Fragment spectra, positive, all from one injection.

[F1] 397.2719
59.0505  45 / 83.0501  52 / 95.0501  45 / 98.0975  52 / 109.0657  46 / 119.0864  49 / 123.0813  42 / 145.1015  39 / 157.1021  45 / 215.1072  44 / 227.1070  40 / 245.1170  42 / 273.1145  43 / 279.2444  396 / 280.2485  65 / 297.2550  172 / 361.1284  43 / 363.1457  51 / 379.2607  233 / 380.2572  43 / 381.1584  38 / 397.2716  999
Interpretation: Fragment formulas: 379.2607 C21H35N2O4+, 297.2550 C17H33N2O2+, 279.2444 C17H31N2O+. Tentative composition C21H37N2O5+. It comes off at 351 s.

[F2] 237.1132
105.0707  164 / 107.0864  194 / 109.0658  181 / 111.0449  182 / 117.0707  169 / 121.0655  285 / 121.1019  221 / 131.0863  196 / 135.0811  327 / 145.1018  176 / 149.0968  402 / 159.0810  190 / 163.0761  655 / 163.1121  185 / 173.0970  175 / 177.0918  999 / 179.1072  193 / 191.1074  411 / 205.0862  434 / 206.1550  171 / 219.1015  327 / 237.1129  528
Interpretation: Peaks explained: 219.1015 C13H15O3+, 205.0862 C12H13O3+, 191.1074 C12H15O2+, 177.0918 C11H13O2+, 163.0761 C10H11O2+, 149.0968 C10H13O+. Ion formula C13H17O4+; adduct and structure open. It comes off at 348 s.

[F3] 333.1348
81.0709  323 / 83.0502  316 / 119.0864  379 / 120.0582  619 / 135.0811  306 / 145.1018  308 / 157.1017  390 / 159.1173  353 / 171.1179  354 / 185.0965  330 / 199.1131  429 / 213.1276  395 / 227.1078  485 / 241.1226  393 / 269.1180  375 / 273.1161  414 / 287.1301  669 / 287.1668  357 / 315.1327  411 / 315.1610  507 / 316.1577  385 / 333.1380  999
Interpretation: Fragments: 287.1301 C17H19O4+, 241.1226 C16H17O2+, 227.1078 C15H15O2+, 213.1276 C15H17O+, 199.1131 C14H15O+, 157.1017 C12H13+. Ion C18H21O6+, likely [M+H]+ of C18H20O6; structure open. It comes off at 343 s.

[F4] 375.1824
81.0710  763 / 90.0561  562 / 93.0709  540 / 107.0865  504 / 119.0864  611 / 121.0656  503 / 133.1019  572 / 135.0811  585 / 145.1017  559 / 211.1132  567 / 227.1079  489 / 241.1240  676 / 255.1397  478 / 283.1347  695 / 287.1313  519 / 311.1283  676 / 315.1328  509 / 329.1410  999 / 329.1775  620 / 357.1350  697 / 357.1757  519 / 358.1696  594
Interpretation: Assigned ions: 329.1410 C19H21O5+, 283.1347 C18H19O3+, 241.1240 C16H17O2+, 81.0710 C6H9+. Ion C21H27O6+, likely [M+H]+ of C21H26O6; structure open. It comes off at 344 s.

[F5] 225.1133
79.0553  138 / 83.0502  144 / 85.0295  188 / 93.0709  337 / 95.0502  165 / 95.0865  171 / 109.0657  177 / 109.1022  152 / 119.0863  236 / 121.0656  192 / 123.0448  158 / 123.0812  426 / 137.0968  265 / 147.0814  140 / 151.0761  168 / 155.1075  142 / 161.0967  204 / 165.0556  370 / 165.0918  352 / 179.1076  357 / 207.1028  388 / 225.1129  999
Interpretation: Ion formula C12H17O4+; adduct and structure open. It comes off at 344 s.

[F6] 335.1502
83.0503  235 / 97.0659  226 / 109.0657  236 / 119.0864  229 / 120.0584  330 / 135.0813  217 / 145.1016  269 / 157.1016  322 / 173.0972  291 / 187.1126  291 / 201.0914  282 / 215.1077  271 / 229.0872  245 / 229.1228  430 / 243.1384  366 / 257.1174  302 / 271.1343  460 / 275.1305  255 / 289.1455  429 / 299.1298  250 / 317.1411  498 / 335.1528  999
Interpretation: Peaks explained: 317.1411 C18H21O5+, 289.1455 C17H21O4+, 271.1343 C17H19O3+, 229.1228 C15H17O2+. Ion C18H23O6+, likely [M+H]+ of C18H22O6; structure open. It comes off at 343 s.

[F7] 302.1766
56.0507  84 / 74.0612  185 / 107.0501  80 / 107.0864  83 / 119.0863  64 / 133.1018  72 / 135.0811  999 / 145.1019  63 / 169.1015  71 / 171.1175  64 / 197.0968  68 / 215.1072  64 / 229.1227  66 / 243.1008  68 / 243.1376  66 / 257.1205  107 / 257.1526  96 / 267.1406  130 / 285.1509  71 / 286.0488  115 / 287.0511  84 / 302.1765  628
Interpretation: Ion formula C18H24NO3+; adduct and structure open. It comes off at 345 s.

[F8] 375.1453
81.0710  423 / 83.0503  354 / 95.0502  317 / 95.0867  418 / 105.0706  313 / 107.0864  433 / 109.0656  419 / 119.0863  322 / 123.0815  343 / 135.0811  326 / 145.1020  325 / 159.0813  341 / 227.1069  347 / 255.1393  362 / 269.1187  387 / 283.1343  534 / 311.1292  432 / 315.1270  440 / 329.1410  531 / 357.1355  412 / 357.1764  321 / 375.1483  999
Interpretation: Ion C20H23O7+, likely [M+H]+ of C20H22O7; structure open. It comes off at 350 s.

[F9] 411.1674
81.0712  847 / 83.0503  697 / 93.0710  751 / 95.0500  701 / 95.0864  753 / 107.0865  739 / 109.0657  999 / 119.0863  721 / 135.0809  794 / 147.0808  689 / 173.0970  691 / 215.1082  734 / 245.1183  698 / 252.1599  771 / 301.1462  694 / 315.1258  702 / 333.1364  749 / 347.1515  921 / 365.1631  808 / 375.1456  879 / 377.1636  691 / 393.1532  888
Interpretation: Fragments: 375.1456 C20H23O7+, 347.1515 C19H23O6+, 109.0657 C7H9O+. Ion C20H27O9+, likely [M+H]+ of C20H26O9; structure open. It comes off at 351 s.

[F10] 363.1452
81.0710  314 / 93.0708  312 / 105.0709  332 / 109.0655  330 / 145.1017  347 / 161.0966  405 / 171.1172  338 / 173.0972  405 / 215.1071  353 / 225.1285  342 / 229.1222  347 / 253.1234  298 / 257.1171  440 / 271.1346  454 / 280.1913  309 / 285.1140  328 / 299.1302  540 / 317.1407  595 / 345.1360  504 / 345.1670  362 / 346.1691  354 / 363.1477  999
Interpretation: Ion formula C19H23O7+; adduct and structure open. It comes off at 342 s.

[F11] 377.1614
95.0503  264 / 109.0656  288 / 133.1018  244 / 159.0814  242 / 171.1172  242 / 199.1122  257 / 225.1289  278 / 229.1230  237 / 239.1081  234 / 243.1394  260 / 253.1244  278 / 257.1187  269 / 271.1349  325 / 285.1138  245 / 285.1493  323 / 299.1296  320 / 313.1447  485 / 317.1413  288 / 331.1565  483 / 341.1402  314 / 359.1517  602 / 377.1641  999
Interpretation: Main product ions: 359.1517 C20H23O6+, 331.1565 C19H23O5+, 313.1447 C19H21O4+, 271.1349 C17H19O3+. Ion formula C20H25O7+; adduct and structure open. It comes off at 348 s.

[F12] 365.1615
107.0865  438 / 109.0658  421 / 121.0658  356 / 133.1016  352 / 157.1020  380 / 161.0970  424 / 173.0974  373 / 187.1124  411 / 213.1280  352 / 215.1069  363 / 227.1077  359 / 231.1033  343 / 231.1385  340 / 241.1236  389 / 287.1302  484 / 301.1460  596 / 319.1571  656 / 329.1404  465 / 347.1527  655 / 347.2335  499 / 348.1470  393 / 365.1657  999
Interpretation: Ion C19H25O7+, likely [M+H]+ of C19H24O7; structure open. It comes off at 342 s.

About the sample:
Listed for the study as a whole: Synechococcus, environmental samples
MS platform: Q Exactive
Method: Pos mode, MS2
Study: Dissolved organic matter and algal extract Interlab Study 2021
Keywords: Marine water, Phytoplankton
